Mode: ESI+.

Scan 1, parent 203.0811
[157.076]=999 C10H9N2+ (CH2O2 lost)
[203.081]=611 precursor
[130.065]=86 C9H8N+ (C2H3NO2 lost)
[74.067]=38
[77.050]=37
[51.026]=34
Best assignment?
Ion C11H11N2O2+, likely [M+H]+ of C11H10N2O2; structure open. Retention time: 119 s.
Chance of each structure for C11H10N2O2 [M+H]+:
- 0.07 2-(4-pyrazol-1-ylphenyl)acetic acid, O=C(O)Cc1ccc(-n2cccn2)cc1
- 0.03 2-quinazolin-4-ylethyl formate, O=COCCc1ncnc2ccccc12
- 0.90 other

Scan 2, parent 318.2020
[159.113]=999 C7H15N2O2+
[72.081]=282 C4H10N+
[187.108]=213 C8H15N2O3+
[87.055]=57 C3H7N2O+
[147.177]=55
[60.045]=55 C2H6NO+
[86.096]=51 C5H12N+
[83.875]=38
[62.943]=32
Identity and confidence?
Ion C14H28N3O5+, likely [M+H]+ of C14H27N3O5; structure open. Likely class: Carboxylic acids and derivatives. Retention time: 125 s.
Chance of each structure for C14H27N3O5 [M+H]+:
- 0.15 Ser-Val-Leu, CC(C)CC(NC(=O)C(NC(=O)C(N)CO)C(C)C)C(=O)O
- 0.12 Ser-Val-Ile, CCC(C)C(NC(=O)C(NC(=O)C(N)CO)C(C)C)C(=O)O
- 0.73 other

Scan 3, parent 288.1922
[129.102]=999 C6H13N2O+
[90.977]=303
[72.081]=274 C4H10N+
[86.097]=114 C5H12N+
[157.097]=93 C7H13N2O2+
[208.883]=76
Best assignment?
Ion C13H26N3O4+, likely [M+H]+ of C13H25N3O4; structure open. Retention time: 126 s.
Chance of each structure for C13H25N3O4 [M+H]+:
- 0.32 Gly-Val-Leu, CC(C)CC(NC(=O)C(NC(=O)CN)C(C)C)C(=O)O
- 0.07 Gly-Val-Ile, CCC(C)C(NC(=O)C(NC(=O)CN)C(C)C)C(=O)O
- 0.61 other

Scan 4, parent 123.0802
[123.080]=999 precursor
[79.018]=305 C5H3O+ (C3H8 lost)
[95.085]=300 C7H11+ (CO lost)
[79.054]=263 C6H7+ (C2H4O lost)
[81.070]=246 C6H9+ (C2H2O lost)
[67.055]=206 C5H7+ (C3H4O lost)
[95.049]=160 C6H7O+ (C2H4 lost)
[100.024]=64
[105.070]=63 C8H9+ (H2O lost)
[56.965]=59
[88.023]=53
[97.008]=39
[93.070]=32 C7H9+ (CH2O lost)
Which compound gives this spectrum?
Ion C8H11O+, likely [M+H]+ of C8H10O; structure open. Retention time: 128 s.

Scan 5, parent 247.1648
[146.118]=999 C7H16NO2+
[86.097]=636 C5H12N+
[74.060]=521 C3H8NO+
[187.144]=148 C9H19N2O2+ (C2H4O2 lost)
[229.038]=99
[70.066]=90 C4H8N+
[124.087]=78
[247.167]=72 precursor
[205.019]=65
[224.927]=65
[76.083]=60
[217.098]=57
Annotation?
Ion C11H23N2O4+, likely [M+H]+ of C11H22N2O4; structure open. Retention time: 131 s.
Chance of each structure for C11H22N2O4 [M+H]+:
- 0.10 COC(=O)C(CC(C)C)NC(=O)C(N)C(C)O (in silico)
- 0.03 CCC(C)C(NC(=O)C(N)C(C)O)C(=O)OC (in silico)
- 0.87 other

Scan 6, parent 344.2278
[89.060]=999 C4H9O2+
[133.086]=623 C6H13O3+
[327.201]=217 C14H31O8+ (NH3 lost)
[177.112]=96 C8H17O4+
[87.044]=30
[221.139]=14
[283.175]=14
[328.204]=12
[73.065]=11
[107.070]=11
[239.150]=10
Which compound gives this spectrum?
Best structure, with high confidence: heptaethylene glycol, OCCOCCOCCOCCOCCOCCOCCO (C14H30O8, [M+NH4]+). Likely class: Organooxygen compounds. Retention time: 134 s.
Chance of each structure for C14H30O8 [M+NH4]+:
- 0.96 heptaethylene glycol, OCCOCCOCCOCCOCCOCCOCCO
- 0.04 other

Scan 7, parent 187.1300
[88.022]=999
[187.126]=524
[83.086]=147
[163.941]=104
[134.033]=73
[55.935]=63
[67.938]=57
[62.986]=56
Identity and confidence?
No annotation. Retention time: 137 s.

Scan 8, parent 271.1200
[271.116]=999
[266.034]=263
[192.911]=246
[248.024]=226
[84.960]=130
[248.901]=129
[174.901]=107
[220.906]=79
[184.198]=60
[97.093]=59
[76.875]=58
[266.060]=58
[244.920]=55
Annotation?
Not annotated. Retention time: 143 s.

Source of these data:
Source: Rattus norvegicus
Acquired on: Q Exactive
Preparation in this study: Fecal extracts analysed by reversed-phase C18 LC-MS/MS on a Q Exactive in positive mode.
Run details: material: feces; setting: normal light-dark cycle; treatment: control diet
Title: ONR Primary - Rat - fecal
